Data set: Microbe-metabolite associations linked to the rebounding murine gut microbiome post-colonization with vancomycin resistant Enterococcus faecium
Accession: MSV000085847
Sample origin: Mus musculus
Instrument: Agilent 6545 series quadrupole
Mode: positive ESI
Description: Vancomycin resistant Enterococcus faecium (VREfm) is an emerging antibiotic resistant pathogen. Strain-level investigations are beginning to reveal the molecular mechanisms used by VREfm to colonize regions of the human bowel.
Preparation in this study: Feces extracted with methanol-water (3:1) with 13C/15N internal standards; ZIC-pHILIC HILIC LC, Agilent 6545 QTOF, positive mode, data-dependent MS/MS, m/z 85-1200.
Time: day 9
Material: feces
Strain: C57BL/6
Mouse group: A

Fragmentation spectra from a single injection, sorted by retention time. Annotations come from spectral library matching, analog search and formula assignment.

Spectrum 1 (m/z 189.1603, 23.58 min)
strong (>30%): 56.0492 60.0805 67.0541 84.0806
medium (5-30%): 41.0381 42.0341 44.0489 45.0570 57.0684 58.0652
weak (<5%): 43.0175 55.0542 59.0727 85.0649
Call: Putatively Nepsilon,nepsilon,nepsilon-trimethyllysine (C9H20N2O2, [M+H]+): C[N+](C)(C)CCCCC(N)C(=O)[O-].
Fragment ions: 41.0381 C3H5+ (loss of C6H16N2O2); 42.0341 C2H4N+ (loss of C7H17NO2); 44.0489 C2H6N+ (loss of C7H15NO2); 55.0542 C4H7+ (loss of C5H14N2O2); 56.0492 C3H6N+ (loss of C6H15NO2); 58.0652 C3H8N+ dimethyliminium; 60.0805 C3H10N+ protonated trimethylamine; 67.0541 C5H7+ (loss of C4H14N2O2); 84.0806 C5H10N+ (loss of C4H11NO2); 85.0649 C5H9O+ (loss of C4H12N2O)

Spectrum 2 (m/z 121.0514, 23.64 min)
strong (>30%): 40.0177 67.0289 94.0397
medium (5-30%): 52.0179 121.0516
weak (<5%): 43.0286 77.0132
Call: [M+H]+, C5H4N4, c1ncc2nc[nH]c2n1, Purine [level 2].
Fragment ions: 40.0177 C2H2N+ (loss of C3H3N3); 52.0179 C3H2N+ (loss of C2H3N3); 67.0289 C3H3N2+ (loss of C2H2N2); 94.0397 C4H4N3+ (loss of HCN); 121.0516 C5H5N4+ (precursor)

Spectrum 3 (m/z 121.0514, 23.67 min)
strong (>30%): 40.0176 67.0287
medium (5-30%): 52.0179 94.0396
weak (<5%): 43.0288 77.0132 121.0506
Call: Purine, C5H4N4, [M+H]+, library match (level 2). SMILES [nH]1cnc2cncnc12.
Fragment ions: 40.0176 C2H2N+ (loss of C3H3N3); 52.0179 C3H2N+ (loss of C2H3N3); 67.0287 C3H3N2+ (loss of C2H2N2); 94.0396 C4H4N3+ (loss of HCN); 121.0506 C5H5N4+ (precursor)

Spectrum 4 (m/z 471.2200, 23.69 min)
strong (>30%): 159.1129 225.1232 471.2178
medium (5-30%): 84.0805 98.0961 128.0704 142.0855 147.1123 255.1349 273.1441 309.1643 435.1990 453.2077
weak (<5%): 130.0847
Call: Likely formula C18H34N2O12 ([M+H]+, ion C18H35N2O12+). Confidence 0.99.
Structure candidates for C18H34N2O12 [M+H]+, most likely first: NC(CCCCNCC(=O)C(O)C(OC1OC(CO)C(O)C(O)C1O)C(O)CO)C(=O)O, p=10%; NC(CCCCNCC1(O)OCC(O)C(OC2OC(CO)C(O)C(O)C2O)C1O)C(=O)O, p=9%; NCCCCC(NCC1(O)OCC(O)C(OC2OC(CO)C(O)C(O)C2O)C1O)C(=O)O, p=5%; NC(CCCCNCC1(O)OC(CO)C(OC2OC(CO)C(O)C(O)C2O)C1O)C(=O)O (in silico), p=3%; something else, p=73%
Fragment ions: 84.0805 C5H10N+; 98.0961 C6H12N+; 128.0704 C6H10NO2+; 142.0855 C7H12NO2+; 147.1123 C6H15N2O2+; 159.1129 C7H15N2O2+; 225.1232 C11H17N2O3+; 273.1441 C12H21N2O5+ (loss of C6H14O7); 309.1643 C12H25N2O7+ (loss of C6H10O5); 453.2077 C18H33N2O11+ (loss of H2O); 471.2178 C18H35N2O12+ (precursor)

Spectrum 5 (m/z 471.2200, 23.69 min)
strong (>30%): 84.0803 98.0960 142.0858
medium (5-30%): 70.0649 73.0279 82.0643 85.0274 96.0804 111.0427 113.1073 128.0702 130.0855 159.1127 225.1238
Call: Composition C18H35N2O12+; not identified further. Confidence 0.91.
Fragment ions: 70.0649 C4H8N+; 73.0279 C3H5O2+; 82.0643 C5H8N+; 84.0803 C5H10N+; 85.0274 C4H5O2+; 96.0804 C6H10N+; 98.0960 C6H12N+; 113.1073 C6H13N2+; 128.0702 C6H10NO2+; 130.0855 C6H12NO2+; 142.0858 C7H12NO2+; 159.1127 C7H15N2O2+; 225.1238 C11H17N2O3+

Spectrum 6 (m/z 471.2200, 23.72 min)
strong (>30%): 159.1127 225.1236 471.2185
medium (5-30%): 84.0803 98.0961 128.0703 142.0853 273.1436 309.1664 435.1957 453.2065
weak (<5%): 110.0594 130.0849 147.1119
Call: Likely formula C18H34N2O12 ([M+H]+, ion C18H35N2O12+). Confidence 0.99.
Structure candidates for C18H34N2O12 [M+H]+, most likely first: NC(CCCCNCC(=O)C(O)C(OC1OC(CO)C(O)C(O)C1O)C(O)CO)C(=O)O, p=10%; NC(CCCCNCC1(O)OCC(O)C(OC2OC(CO)C(O)C(O)C2O)C1O)C(=O)O, p=9%; NCCCCC(NCC1(O)OCC(O)C(OC2OC(CO)C(O)C(O)C2O)C1O)C(=O)O, p=5%; NC(CCCCNCC1(O)OC(CO)C(OC2OC(CO)C(O)C(O)C2O)C1O)C(=O)O (in silico), p=3%; something else, p=73%
Fragment ions: 84.0803 C5H10N+; 98.0961 C6H12N+; 128.0703 C6H10NO2+; 142.0853 C7H12NO2+; 147.1119 C6H15N2O2+; 159.1127 C7H15N2O2+; 225.1236 C11H17N2O3+; 273.1436 C12H21N2O5+ (loss of C6H14O7); 435.1957 C18H31N2O10+ (loss of 2 H2O); 453.2065 C18H33N2O11+ (loss of H2O); 471.2185 C18H35N2O12+ (precursor)

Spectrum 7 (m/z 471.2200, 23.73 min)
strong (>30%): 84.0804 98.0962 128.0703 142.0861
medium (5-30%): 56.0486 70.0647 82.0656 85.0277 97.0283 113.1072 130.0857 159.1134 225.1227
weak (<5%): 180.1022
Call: Composition C18H35N2O12+; not identified further. Confidence 0.91.
Fragment ions: 56.0486 C3H6N+; 70.0647 C4H8N+; 82.0656 C5H8N+; 84.0804 C5H10N+; 85.0277 C4H5O2+; 97.0283 C5H5O2+; 98.0962 C6H12N+; 113.1072 C6H13N2+; 128.0703 C6H10NO2+; 130.0857 C6H12NO2+; 142.0861 C7H12NO2+; 159.1134 C7H15N2O2+; 180.1022 C10H14NO2+; 225.1227 C11H17N2O3+

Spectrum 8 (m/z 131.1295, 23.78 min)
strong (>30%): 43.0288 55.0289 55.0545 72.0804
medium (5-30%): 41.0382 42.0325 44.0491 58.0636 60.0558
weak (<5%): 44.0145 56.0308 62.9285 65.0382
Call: Agmatine, C5H14N4, [M+H]+, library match (level 2). SMILES C(CCN)CNC(=N)N.
Fragment ions: 41.0382 C3H5+ (loss of C2H10N4); 44.0491 C2H6N+ (loss of C3H9N3); 55.0289 C2H3N2+ (loss of C3H12N2); 72.0804 C4H10N+ (piece *CCCCN)
